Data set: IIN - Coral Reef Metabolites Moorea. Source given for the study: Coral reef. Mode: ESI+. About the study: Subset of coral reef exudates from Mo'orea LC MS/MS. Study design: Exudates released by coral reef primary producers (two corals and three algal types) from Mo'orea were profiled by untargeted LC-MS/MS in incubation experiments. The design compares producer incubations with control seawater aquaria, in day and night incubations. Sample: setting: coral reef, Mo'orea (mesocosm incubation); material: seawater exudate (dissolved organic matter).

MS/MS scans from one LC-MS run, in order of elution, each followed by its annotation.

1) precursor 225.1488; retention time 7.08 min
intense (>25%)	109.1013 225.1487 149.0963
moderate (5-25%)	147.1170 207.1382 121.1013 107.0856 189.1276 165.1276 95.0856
C13H21O3+; most likely C13H20O3 as [M+H]+. No structure assigned. Estimated probability 0.90.
Annotated peaks: 95.0856 = C7H11+ | 107.0856 = C8H11+ | 109.1013 = C8H13+ | 121.1013 = C9H13+ | 147.1170 = C11H15+ (loss of C2H6O3) | 149.0963 = C10H13O+ (loss of C3H8O2) | 165.1276 = C11H17O+ (loss of C2H4O2) | 189.1276 = C13H17O+ (loss of 2 H2O) | 207.1382 = C13H19O2+ (loss of H2O) | 225.1487 = C13H21O3+ precursor

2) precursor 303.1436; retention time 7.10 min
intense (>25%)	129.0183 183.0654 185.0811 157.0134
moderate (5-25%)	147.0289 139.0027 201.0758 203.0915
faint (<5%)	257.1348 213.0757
Composition C14H23O7+; not identified further. Likely class: Carboxylic acids and derivatives. Estimated probability 1.00.
Annotated peaks: 129.0183 = C5H5O4+ | 147.0289 = C5H7O5+ | 157.0134 = C6H5O5+ | 183.0654 = C9H11O4+ | 185.0811 = C9H13O4+ | 201.0758 = C9H13O5+ | 203.0915 = C9H15O5+

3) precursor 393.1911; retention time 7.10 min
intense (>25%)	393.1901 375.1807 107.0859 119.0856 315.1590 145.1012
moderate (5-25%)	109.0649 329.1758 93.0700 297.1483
C21H29O7+; most likely C21H28O7 as [M+H]+. No structure assigned. Estimated probability 0.85.
Annotated peaks: 93.0700 = C7H9+ | 107.0859 = C8H11+ | 109.0649 = C7H9O+ | 119.0856 = C9H11+ | 145.1012 = C11H13+ | 297.1483 = C19H21O3+ (loss of C2H8O4) | 315.1590 = C19H23O4+ (loss of C2H6O3) | 329.1758 = C20H25O4+ (loss of CH2O2 + H2O) | 375.1807 = C21H27O6+ (loss of H2O) | 393.1901 = C21H29O7+ precursor

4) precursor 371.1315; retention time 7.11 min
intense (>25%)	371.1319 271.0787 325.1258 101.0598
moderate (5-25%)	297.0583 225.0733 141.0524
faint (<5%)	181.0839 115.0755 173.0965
C15H24NaO9+; most likely C15H24O9 as [M+Na]+. No structure assigned. Estimated probability 0.96.
Annotated peaks: 101.0598 = C5H9O2+ | 115.0755 = C6H11O2+ | 141.0524 = C5H10NaO3+ | 173.0965 = C12H13O+ | 181.0839 = C8H14NaO3+ | 225.0733 = C9H14NaO5+ | 271.0787 = C10H16NaO7+ | 297.0583 = C11H14NaO8+ (loss of C4H10O) | 325.1258 = C14H22NaO7+ (loss of CH2O2) | 371.1319 = C15H24NaO9+ precursor

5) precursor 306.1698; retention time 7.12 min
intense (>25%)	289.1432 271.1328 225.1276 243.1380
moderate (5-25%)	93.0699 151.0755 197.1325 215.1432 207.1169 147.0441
Level 3: related to the [M+NH4]+ ion of 11a-Hydroxy-4,4,9-trimethyl-9-vinyl-1,2,3,4,9,10,11,11a-octahydrodibenzo[c,e]oxepine-5,7-dione, C=CC1(C)C=C2C(=O)OC(=O)C3=C(CCCC3(C)C)C2(O)CC1, with -C2H4 (-28.0313 Da). That gives C17H20O4 ([M+NH4]+). The link is tentative.
Annotated peaks: 93.0699 = C7H9+ | 197.1325 = C15H17+ | 207.1169 = C16H15+ (loss of CH9NO4) | 225.1276 = C16H17O+ (loss of CH7NO3) | 243.1380 = C16H19O2+ (loss of CH5NO2) | 271.1328 = C17H19O3+ (loss of H2O + NH3) | 289.1432 = C17H21O4+ (loss of NH3)

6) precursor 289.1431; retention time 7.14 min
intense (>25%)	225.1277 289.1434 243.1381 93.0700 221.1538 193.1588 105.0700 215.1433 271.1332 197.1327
Composition C17H21O4+; not identified further. Estimated probability 1.00. May be an in-source fragment of 5.
Annotated peaks: 93.0700 = C7H9+ | 105.0700 = C8H9+ | 197.1327 = C15H17+ (loss of C2H4O4) | 215.1433 = C15H19O+ (loss of C2H2O3) | 225.1277 = C16H17O+ (loss of CH2O2 + H2O) | 243.1381 = C16H19O2+ (loss of CH2O2) | 271.1332 = C17H19O3+ (loss of H2O) | 289.1434 = C17H21O4+ precursor

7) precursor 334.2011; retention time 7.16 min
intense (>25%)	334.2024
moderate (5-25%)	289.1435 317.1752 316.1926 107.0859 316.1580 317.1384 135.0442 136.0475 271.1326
Composition C19H28NO4+; not identified further. Estimated probability 0.99.
Annotated peaks: 107.0859 = C8H11+ | 135.0442 = C8H7O2+ | 271.1326 = C17H19O3+ (loss of C2H9NO) | 289.1435 = C17H21O4+ (loss of C2H7N) | 317.1752 = C19H25O4+ (loss of NH3) | 334.2024 = C19H28NO4+ precursor

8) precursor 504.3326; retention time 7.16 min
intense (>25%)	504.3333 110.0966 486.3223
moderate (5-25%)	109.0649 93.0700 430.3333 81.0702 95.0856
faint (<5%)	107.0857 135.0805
Composition C29H46NO6+; not identified further. Estimated probability 1.00.
Annotated peaks: 81.0702 = C6H9+ | 93.0700 = C7H9+ | 95.0856 = C7H11+ | 107.0857 = C8H11+ | 109.0649 = C7H9O+ | 110.0966 = C7H12N+ | 135.0805 = C9H11O+ | 430.3333 = C27H44NO3+ (loss of C2H2O3) | 486.3223 = C29H44NO5+ (loss of H2O) | 504.3333 = C29H46NO6+ precursor

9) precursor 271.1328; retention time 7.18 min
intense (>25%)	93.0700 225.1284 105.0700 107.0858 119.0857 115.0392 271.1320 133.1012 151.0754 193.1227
Composition C17H19O3+; not identified further. Estimated probability 1.00. Co-elutes with 5, which gives this ion as a fragment: possibly formed in the source.
Annotated peaks: 93.0700 = C7H9+ | 105.0700 = C8H9+ | 107.0858 = C8H11+ | 115.0392 = C5H7O3+ | 119.0857 = C9H11+ | 133.1012 = C10H13+ | 151.0754 = C9H11O2+ | 225.1284 = C16H17O+ (loss of CH2O2) | 271.1320 = C17H19O3+ precursor

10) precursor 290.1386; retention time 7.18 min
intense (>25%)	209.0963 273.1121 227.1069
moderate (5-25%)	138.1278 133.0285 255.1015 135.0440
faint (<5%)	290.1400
Composition C16H20NO4+; not identified further. Estimated probability 1.00.
Annotated peaks: 133.0285 = C8H5O2+ | 135.0440 = C8H7O2+ | 209.0963 = C15H13O+ (loss of CH7NO3) | 227.1069 = C15H15O2+ (loss of CH5NO2) | 255.1015 = C16H15O3+ (loss of H2O + NH3) | 273.1121 = C16H17O4+ (loss of NH3) | 290.1400 = C16H20NO4+ precursor

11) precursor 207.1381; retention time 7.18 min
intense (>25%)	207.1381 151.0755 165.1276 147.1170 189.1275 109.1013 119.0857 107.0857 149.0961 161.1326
Composition C13H19O2+; not identified further. Estimated probability 1.00.
Annotated peaks: 107.0857 = C8H11+ | 109.1013 = C8H13+ (loss of C5H6O2) | 119.0857 = C9H11+ (loss of C4H8O2) | 147.1170 = C11H15+ (loss of C2H4O2) | 149.0961 = C10H13O+ (loss of C3H6O) | 151.0755 = C9H11O2+ (loss of C4H8) | 161.1326 = C12H17+ (loss of CH2O2) | 165.1276 = C11H17O+ (loss of C2H2O) | 189.1275 = C13H17O+ (loss of H2O) | 207.1381 = C13H19O2+ precursor

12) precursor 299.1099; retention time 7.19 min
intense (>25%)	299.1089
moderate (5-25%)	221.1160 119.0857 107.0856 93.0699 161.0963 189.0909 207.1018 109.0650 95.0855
C12H20NaO7+; most likely C12H20O7 as [M+Na]+. No structure assigned. This ion alone may not settle the call. Estimated probability 0.91.
Annotated peaks: 93.0699 = C7H9+ | 95.0855 = C7H11+ | 107.0856 = C8H11+ | 109.0650 = C7H9O+ | 119.0857 = C9H11+ | 161.0963 = C11H13O+ | 207.1018 = C12H15O3+ (loss of H5NaO4) | 221.1160 = C11H18NaO3+ (loss of CH2O4) | 299.1089 = C12H20NaO7+ precursor

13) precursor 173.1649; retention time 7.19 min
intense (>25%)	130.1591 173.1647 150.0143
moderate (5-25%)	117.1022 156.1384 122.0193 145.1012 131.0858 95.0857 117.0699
C9H21N2O+; most likely C9H20N2O as [M+H]+. No structure assigned. Likely class: Organic carbonic acids and derivatives. Estimated probability 1.00.
Annotated peaks: 95.0857 = C7H11+ (loss of C2H10N2O) | 117.1022 = C5H13N2O+ (loss of C4H8) | 130.1591 = C8H20N+ (loss of HNCO) | 156.1384 = C9H18NO+ (loss of NH3) | 173.1647 = C9H21N2O+ precursor
Structure candidates for C9H20N2O [M+H]+, most likely first: 1,1-dibutylurea, CCCCN(CCCC)C(N)=O: 37% | not listed: 63%

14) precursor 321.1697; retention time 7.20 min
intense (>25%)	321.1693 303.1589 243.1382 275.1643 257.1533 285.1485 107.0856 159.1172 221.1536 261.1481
Composition C18H25O5+; not identified further. Estimated probability 1.00.
Annotated peaks: 107.0856 = C8H11+ | 159.1172 = C12H15+ | 221.1536 = C14H21O2+ | 243.1382 = C16H19O2+ (loss of C2H6O3) | 257.1533 = C17H21O2+ (loss of CH2O2 + H2O) | 261.1481 = C16H21O3+ (loss of C2H4O2) | 275.1643 = C17H23O3+ (loss of CH2O2) | 285.1485 = C18H21O3+ (loss of 2 H2O) | 303.1589 = C18H23O4+ (loss of H2O) | 321.1693 = C18H25O5+ precursor

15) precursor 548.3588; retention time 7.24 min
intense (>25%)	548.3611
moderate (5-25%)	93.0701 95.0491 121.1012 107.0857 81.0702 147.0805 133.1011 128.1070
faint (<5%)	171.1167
Tentative composition C31H50NO7+. Estimated probability 0.89.
Annotated peaks: 81.0702 = C6H9+ | 93.0701 = C7H9+ | 95.0491 = C6H7O+ | 107.0857 = C8H11+ | 121.1012 = C9H13+ | 128.1070 = C7H14NO+ | 133.1011 = C10H13+ | 147.0805 = C10H11O+ | 171.1167 = C13H15+ | 548.3611 = C31H50NO7+ precursor

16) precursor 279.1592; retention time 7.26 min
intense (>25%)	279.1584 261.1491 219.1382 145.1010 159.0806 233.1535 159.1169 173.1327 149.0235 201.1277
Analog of parthenolide (C=C1C(=O)OC2C1CCC(C)=CCCC1(C)OC21); mass difference +30.0106, +CH2O. Ion C16H23O4+, neutral C16H22O4. The link is tentative.
Annotated peaks: 145.1010 = C11H13+ | 159.0806 = C11H11O+ | 159.1169 = C12H15+ | 201.1277 = C14H17O+ (loss of C2H6O3) | 219.1382 = C14H19O2+ (loss of C2H4O2) | 233.1535 = C15H21O2+ (loss of CH2O2) | 261.1491 = C16H21O3+ (loss of H2O) | 279.1584 = C16H23O4+ precursor

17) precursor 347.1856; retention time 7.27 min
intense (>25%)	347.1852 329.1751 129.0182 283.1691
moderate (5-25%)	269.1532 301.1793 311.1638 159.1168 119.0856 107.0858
Composition C20H27O5+; not identified further. Estimated probability 1.00.
Annotated peaks: 107.0858 = C8H11+ | 119.0856 = C9H11+ | 129.0182 = C5H5O4+ | 159.1168 = C12H15+ | 269.1532 = C18H21O2+ (loss of C2H6O3) | 283.1691 = C19H23O2+ (loss of CH2O2 + H2O) | 301.1793 = C19H25O3+ (loss of CH2O2) | 311.1638 = C20H23O3+ (loss of 2 H2O) | 329.1751 = C20H25O4+ (loss of H2O) | 347.1852 = C20H27O5+ precursor

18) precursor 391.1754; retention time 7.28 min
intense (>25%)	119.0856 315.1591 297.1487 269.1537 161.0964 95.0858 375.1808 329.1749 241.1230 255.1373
Composition C21H27O7+; not identified further. Estimated probability 0.97.
Annotated peaks: 95.0858 = C7H11+ | 119.0856 = C9H11+ | 161.0964 = C11H13O+ | 241.1230 = C16H17O2+ | 255.1373 = C17H19O2+ | 269.1537 = C18H21O2+ | 297.1487 = C19H21O3+ (loss of C2H6O4) | 315.1591 = C19H23O4+ (loss of C2H4O3) | 329.1749 = C20H25O4+ (loss of CH2O3)

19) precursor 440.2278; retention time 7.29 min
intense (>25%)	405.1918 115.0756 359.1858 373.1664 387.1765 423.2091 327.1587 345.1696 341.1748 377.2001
C22H34NO8+; most likely C22H30O8 as [M+NH4]+. No structure assigned. Estimated probability 0.96.
Annotated peaks: 115.0756 = C6H11O2+ | 327.1587 = C20H23O4+ | 341.1748 = C21H25O4+ (loss of CH9NO4) | 345.1696 = C20H25O5+ (loss of C2H9NO3) | 359.1858 = C21H27O5+ (loss of CH7NO3) | 405.1918 = C22H29O7+ (loss of H2O + NH3)

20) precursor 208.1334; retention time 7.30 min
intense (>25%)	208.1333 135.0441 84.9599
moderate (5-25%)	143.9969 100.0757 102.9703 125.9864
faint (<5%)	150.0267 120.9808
Composition C12H18NO2+; not identified further. Likely class: Benzene and substituted derivatives. Estimated probability 1.00.
Annotated peaks: 100.0757 = C5H10NO+ | 135.0441 = C8H7O2+ (loss of C4H11N) | 208.1333 = C12H18NO2+ precursor

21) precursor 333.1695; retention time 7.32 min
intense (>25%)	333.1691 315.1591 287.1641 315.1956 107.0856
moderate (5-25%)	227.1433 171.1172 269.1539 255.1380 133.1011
Composition C19H25O5+; not identified further. Estimated probability 1.00.
Annotated peaks: 107.0856 = C8H11+ | 133.1011 = C10H13+ | 171.1172 = C13H15+ | 227.1433 = C16H19O+ | 255.1380 = C17H19O2+ (loss of C2H6O3) | 269.1539 = C18H21O2+ (loss of CH2O2 + H2O) | 287.1641 = C18H23O3+ (loss of CH2O2) | 315.1591 = C19H23O4+ (loss of H2O) | 333.1691 = C19H25O5+ precursor

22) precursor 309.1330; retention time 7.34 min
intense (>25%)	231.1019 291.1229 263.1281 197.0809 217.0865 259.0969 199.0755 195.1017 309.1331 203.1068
C16H21O6+; most likely C16H20O6 as [M+H]+. No structure assigned. Likely class: Prenol lipids. Estimated probability 0.97.
Annotated peaks: 195.1017 = C11H15O3+ | 197.0809 = C10H13O4+ | 199.0755 = C13H11O2+ | 203.1068 = C13H15O2+ | 217.0865 = C13H13O3+ (loss of C3H8O3) | 231.1019 = C14H15O3+ (loss of C2H6O3) | 259.0969 = C15H15O4+ (loss of CH6O2) | 263.1281 = C15H19O4+ (loss of CH2O2) | 291.1229 = C16H19O5+ (loss of H2O) | 309.1331 = C16H21O6+ precursor
Structure candidates for C16H20O6 [M+H]+, most likely first: COC1=C(OC)C(=O)C(CCC2(C)CCC(=O)O2)=C(C)C1=O: 30% | COC1=C(OC)C(=O)C(CC=C(C)CCC(=O)O)=C(C)C1=O: 17% | COCC12C(=O)C(OC)=CC(=O)C1CC=C(C)C2CC(=O)O: 9% | C=CCC1=C(C(C)(C)CC(=O)O)C(=O)C(OC)=C(OC)C1=O: 4% | not listed: 40%

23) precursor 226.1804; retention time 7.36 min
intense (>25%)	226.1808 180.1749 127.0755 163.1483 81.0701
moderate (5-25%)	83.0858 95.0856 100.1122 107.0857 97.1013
Composition C13H24NO2+; not identified further. Estimated probability 0.97.
Annotated peaks: 81.0701 = C6H9+ | 83.0858 = C6H11+ | 95.0856 = C7H11+ | 97.1013 = C7H13+ | 100.1122 = C6H14N+ | 107.0857 = C8H11+ | 127.0755 = C7H11O2+ (loss of C6H13N) | 163.1483 = C12H19+ (loss of CH5NO2) | 180.1749 = C12H22N+ (loss of CH2O2) | 226.1808 = C13H24NO2+ precursor

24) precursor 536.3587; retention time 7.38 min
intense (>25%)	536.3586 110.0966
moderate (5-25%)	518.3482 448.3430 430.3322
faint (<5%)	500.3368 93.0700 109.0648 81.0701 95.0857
Composition C30H50NO7+; not identified further. Estimated probability 0.99.
Annotated peaks: 81.0701 = C6H9+ | 93.0700 = C7H9+ | 109.0648 = C7H9O+ | 110.0966 = C7H12N+ | 430.3322 = C27H44NO3+ | 448.3430 = C27H46NO4+ (loss of C3H4O3) | 500.3368 = C30H46NO5+ (loss of 2 H2O) | 518.3482 = C30H48NO6+ (loss of H2O) | 536.3586 = C30H50NO7+ precursor

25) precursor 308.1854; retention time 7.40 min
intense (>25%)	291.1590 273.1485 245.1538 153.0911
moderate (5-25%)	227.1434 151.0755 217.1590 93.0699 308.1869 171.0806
C17H26NO4+; most likely C17H22O4 as [M+NH4]+. No structure assigned. Estimated probability 0.99.
Annotated peaks: 93.0699 = C7H9+ | 151.0755 = C9H11O2+ | 153.0911 = C9H13O2+ | 217.1590 = C15H21O+ (loss of C2H5NO3) | 227.1434 = C16H19O+ (loss of CH7NO3) | 245.1538 = C16H21O2+ (loss of CH5NO2) | 273.1485 = C17H21O3+ (loss of H2O + NH3) | 291.1590 = C17H23O4+ (loss of NH3) | 308.1869 = C17H26NO4+ precursor

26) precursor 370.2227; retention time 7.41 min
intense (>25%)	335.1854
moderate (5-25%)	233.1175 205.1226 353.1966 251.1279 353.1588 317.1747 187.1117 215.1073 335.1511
C19H32NO6+; most likely C19H28O6 as [M+NH4]+. No structure assigned. Estimated probability 0.98.
Annotated peaks: 187.1117 = C13H15O+ | 205.1226 = C13H17O2+ | 251.1279 = C14H19O4+ | 317.1747 = C19H25O4+ (loss of 2 H2O + NH3) | 335.1854 = C19H27O5+ (loss of H2O + NH3) | 353.1966 = C19H29O6+ (loss of NH3)

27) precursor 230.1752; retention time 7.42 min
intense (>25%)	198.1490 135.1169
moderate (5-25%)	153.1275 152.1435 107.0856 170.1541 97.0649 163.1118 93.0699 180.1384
C12H24NO3+; most likely C12H23NO3 as [M+H]+. No structure assigned. Estimated probability 1.00.
Annotated peaks: 93.0699 = C7H9+ | 97.0649 = C6H9O+ | 107.0856 = C8H11+ | 135.1169 = C10H15+ (loss of C2H9NO3) | 152.1435 = C10H18N+ (loss of C2H6O3) | 153.1275 = C10H17O+ (loss of C2H7NO2) | 163.1118 = C11H15O+ (loss of CH9NO2) | 170.1541 = C10H20NO+ (loss of C2H4O2) | 180.1384 = C11H18NO+ (loss of CH6O2) | 198.1490 = C11H20NO2+ (loss of CH4O)

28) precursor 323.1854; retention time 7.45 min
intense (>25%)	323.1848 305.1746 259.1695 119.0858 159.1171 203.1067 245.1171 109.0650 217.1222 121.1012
C18H27O5+; most likely C18H26O5 as [M+H]+. No structure assigned. Estimated probability 0.85.
Annotated peaks: 109.0650 = C7H9O+ | 119.0858 = C9H11+ | 121.1012 = C9H13+ | 159.1171 = C12H15+ | 203.1067 = C13H15O2+ | 217.1222 = C14H17O2+ | 245.1171 = C15H17O3+ (loss of C3H10O2) | 259.1695 = C17H23O2+ (loss of CH2O2 + H2O) | 305.1746 = C18H25O4+ (loss of H2O) | 323.1848 = C18H27O5+ precursor

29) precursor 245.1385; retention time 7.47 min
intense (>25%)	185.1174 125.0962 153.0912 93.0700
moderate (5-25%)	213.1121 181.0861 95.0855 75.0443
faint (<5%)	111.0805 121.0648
C12H21O5+; most likely C12H20O5 as [M+H]+. No structure assigned. Estimated probability 0.93.
Annotated peaks: 75.0443 = C3H7O2+ | 93.0700 = C7H9+ | 95.0855 = C7H11+ | 111.0805 = C7H11O+ | 121.0648 = C8H9O+ | 125.0962 = C8H13O+ | 153.0912 = C9H13O2+ (loss of C3H8O3) | 181.0861 = C10H13O3+ (loss of C2H8O2) | 185.1174 = C10H17O3+ (loss of C2H4O2) | 213.1121 = C11H17O4+ (loss of CH4O)

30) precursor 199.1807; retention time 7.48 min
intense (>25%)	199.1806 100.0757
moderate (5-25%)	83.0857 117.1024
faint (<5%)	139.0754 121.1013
C11H23N2O+; most likely C11H22N2O as [M+H]+. No structure assigned. Estimated probability 0.99.
Annotated peaks: 83.0857 = C6H11+ | 100.0757 = C5H10NO+ (loss of C6H13N) | 117.1024 = C5H13N2O+ (loss of C6H10) | 199.1806 = C11H23N2O+ precursor

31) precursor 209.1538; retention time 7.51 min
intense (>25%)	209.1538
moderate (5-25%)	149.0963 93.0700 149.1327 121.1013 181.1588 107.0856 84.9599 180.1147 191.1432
Composition C13H21O2+; not identified further. Estimated probability 1.00.
Annotated peaks: 93.0700 = C7H9+ | 107.0856 = C8H11+ | 121.1013 = C9H13+ (loss of C4H8O2) | 149.0963 = C10H13O+ (loss of C3H8O) | 149.1327 = C11H17+ (loss of C2H4O2) | 180.1147 = C11H16O2+• | 181.1588 = C12H21O+ (loss of CO) | 191.1432 = C13H19O+ (loss of H2O) | 209.1538 = C13H21O2+ precursor

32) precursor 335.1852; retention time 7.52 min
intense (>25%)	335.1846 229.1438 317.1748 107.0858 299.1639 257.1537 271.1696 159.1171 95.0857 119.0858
Composition C19H27O5+; not identified further. Estimated probability 1.00.
Annotated peaks: 95.0857 = C7H11+ | 107.0858 = C8H11+ | 119.0858 = C9H11+ | 159.1171 = C12H15+ | 229.1438 = C12H21O4+ | 257.1537 = C17H21O2+ (loss of C2H6O3) | 271.1696 = C18H23O2+ (loss of CH2O2 + H2O) | 299.1639 = C19H23O3+ (loss of 2 H2O) | 317.1748 = C19H25O4+ (loss of H2O) | 335.1846 = C19H27O5+ precursor

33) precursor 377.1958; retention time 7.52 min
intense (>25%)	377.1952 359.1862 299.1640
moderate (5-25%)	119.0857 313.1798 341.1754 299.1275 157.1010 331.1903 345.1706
C21H29O6+; most likely C21H28O6 as [M+H]+. No structure assigned. Estimated probability 0.86.
Annotated peaks: 119.0857 = C9H11+ | 157.1010 = C12H13+ | 299.1275 = C18H19O4+ (loss of C3H10O2) | 299.1640 = C19H23O3+ (loss of C2H6O3) | 313.1798 = C20H25O3+ (loss of CH2O2 + H2O) | 331.1903 = C20H27O4+ (loss of CH2O2) | 341.1754 = C21H25O4+ (loss of 2 H2O) | 345.1706 = C20H25O5+ (loss of CH4O) | 359.1862 = C21H27O5+ (loss of H2O) | 377.1952 = C21H29O6+ precursor

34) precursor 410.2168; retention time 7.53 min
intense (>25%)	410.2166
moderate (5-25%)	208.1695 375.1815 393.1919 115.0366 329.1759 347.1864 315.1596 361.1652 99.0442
Composition C21H32NO7+; not identified further. Estimated probability 1.00.
Annotated peaks: 99.0442 = C5H7O2+ | 208.1695 = C13H22NO+ | 315.1596 = C19H23O4+ (loss of C2H9NO3) | 329.1759 = C20H25O4+ (loss of CH7NO3) | 347.1864 = C20H27O5+ (loss of CH5NO2) | 361.1652 = C20H25O6+ (loss of CH7NO) | 375.1815 = C21H27O6+ (loss of H2O + NH3) | 393.1919 = C21H29O7+ (loss of NH3) | 410.2166 = C21H32NO7+ precursor

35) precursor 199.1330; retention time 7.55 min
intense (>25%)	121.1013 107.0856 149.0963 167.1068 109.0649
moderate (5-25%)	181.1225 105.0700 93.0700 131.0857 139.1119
C11H19O3+; most likely C11H18O3 as [M+H]+. No structure assigned. Estimated probability 0.86.
Annotated peaks: 93.0700 = C7H9+ | 105.0700 = C8H9+ (loss of C3H10O3) | 107.0856 = C8H11+ (loss of C3H8O3) | 109.0649 = C7H9O+ (loss of C4H10O2) | 121.1013 = C9H13+ (loss of C2H6O3) | 131.0857 = C10H11+ (loss of CH8O3) | 139.1119 = C9H15O+ (loss of C2H4O2) | 149.0963 = C10H13O+ (loss of CH6O2) | 167.1068 = C10H15O2+ (loss of CH4O) | 181.1225 = C11H17O2+ (loss of H2O)

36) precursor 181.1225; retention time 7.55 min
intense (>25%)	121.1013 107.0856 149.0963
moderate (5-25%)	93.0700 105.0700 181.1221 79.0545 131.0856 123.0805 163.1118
Composition C11H17O2+; not identified further. Estimated probability 1.00. May be an in-source fragment of 35.
Annotated peaks: 79.0545 = C6H7+ | 93.0700 = C7H9+ (loss of C4H8O2) | 105.0700 = C8H9+ (loss of C3H8O2) | 107.0856 = C8H11+ (loss of C3H6O2) | 121.1013 = C9H13+ (loss of C2H4O2) | 123.0805 = C8H11O+ (loss of C3H6O) | 131.0856 = C10H11+ (loss of CH6O2) | 149.0963 = C10H13O+ (loss of CH4O) | 163.1118 = C11H15O+ (loss of H2O) | 181.1221 = C11H17O2+ precursor

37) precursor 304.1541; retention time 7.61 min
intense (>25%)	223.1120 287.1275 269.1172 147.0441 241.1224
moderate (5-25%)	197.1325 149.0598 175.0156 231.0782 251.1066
C17H22NO4+; most likely C17H18O4 as [M+NH4]+. No structure assigned. Estimated probability 0.96.
Annotated peaks: 147.0441 = C9H7O2+ | 149.0598 = C9H9O2+ | 197.1325 = C15H17+ | 223.1120 = C16H15O+ (loss of CH7NO3) | 241.1224 = C16H17O2+ (loss of CH5NO2) | 251.1066 = C17H15O2+ (loss of 2 H2O + NH3) | 269.1172 = C17H17O3+ (loss of H2O + NH3) | 287.1275 = C17H19O4+ (loss of NH3)

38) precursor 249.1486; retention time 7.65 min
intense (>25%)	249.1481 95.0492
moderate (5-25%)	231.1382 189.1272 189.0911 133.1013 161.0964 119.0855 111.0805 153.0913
Composition C15H21O3+; not identified further. Estimated probability 1.00.
Annotated peaks: 95.0492 = C6H7O+ | 111.0805 = C7H11O+ | 119.0855 = C9H11+ | 133.1013 = C10H13+ | 153.0913 = C9H13O2+ (loss of C6H8O) | 161.0964 = C11H13O+ (loss of C4H8O2) | 189.0911 = C12H13O2+ (loss of C3H8O) | 189.1272 = C13H17O+ (loss of C2H4O2) | 231.1382 = C15H19O2+ (loss of H2O) | 249.1481 = C15H21O3+ precursor
